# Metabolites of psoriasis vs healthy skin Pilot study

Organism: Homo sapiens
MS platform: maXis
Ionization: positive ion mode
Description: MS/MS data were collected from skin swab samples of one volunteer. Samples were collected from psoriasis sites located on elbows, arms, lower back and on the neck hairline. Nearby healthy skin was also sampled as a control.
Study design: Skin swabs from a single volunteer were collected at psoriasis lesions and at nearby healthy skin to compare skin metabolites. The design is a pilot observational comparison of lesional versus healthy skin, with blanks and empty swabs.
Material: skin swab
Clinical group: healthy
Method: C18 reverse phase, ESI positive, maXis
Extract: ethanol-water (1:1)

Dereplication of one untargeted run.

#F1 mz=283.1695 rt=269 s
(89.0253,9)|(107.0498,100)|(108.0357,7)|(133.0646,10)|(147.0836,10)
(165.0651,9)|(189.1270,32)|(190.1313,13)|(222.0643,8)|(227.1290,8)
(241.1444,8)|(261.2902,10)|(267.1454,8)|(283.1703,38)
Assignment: Ion formula C19H23O2+; adduct and structure open. Estimated probability 0.92.
Annotated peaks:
- 107.0498 C7H7O+
- 133.0646 C9H9O+
- 189.1270 C13H17O+ loss of C6H6O
- 283.1703 C19H23O2+ precursor

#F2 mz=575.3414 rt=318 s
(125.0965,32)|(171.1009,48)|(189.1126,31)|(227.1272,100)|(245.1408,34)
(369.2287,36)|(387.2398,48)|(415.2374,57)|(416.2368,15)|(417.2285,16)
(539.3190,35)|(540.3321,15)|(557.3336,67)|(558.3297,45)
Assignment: C29H51O11+; most likely C29H50O11 as [M+H]+. No structure assigned. Class: Glycerolipids. Estimated probability 0.91.
Annotated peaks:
- 125.0965 C8H13O+
- 171.1009 C9H15O3+
- 189.1126 C9H17O4+
- 227.1272 C12H19O4+
- 369.2287 C20H33O6+
- 539.3190 C29H47O9+ loss of 2 H2O
- 557.3336 C29H49O10+ loss of H2O

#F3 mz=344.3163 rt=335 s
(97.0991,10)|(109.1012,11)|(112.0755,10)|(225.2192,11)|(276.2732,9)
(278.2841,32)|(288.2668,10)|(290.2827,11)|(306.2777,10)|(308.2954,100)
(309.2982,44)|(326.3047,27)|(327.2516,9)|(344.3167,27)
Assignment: C20H42NO3+; most likely C20H41NO3 as [M+H]+. No structure assigned. Estimated probability 0.90.
Annotated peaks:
- 109.1012 C8H13+
- 112.0755 C6H10NO+
- 278.2841 C19H36N+ loss of CH6O3
- 308.2954 C20H38NO+ loss of 2 H2O
- 326.3047 C20H40NO2+ loss of H2O
- 344.3167 C20H42NO3+ precursor

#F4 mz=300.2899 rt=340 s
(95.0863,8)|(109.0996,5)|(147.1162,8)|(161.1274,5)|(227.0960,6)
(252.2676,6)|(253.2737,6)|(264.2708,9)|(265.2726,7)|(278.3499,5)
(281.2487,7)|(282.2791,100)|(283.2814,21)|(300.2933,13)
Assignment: Ion formula C18H38NO2+; adduct and structure open. Estimated probability 1.00.
Annotated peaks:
- 95.0863 C7H11+
- 147.1162 C11H15+
- 252.2676 C17H34N+ loss of CH4O2
- 282.2791 C18H36NO+ loss of H2O
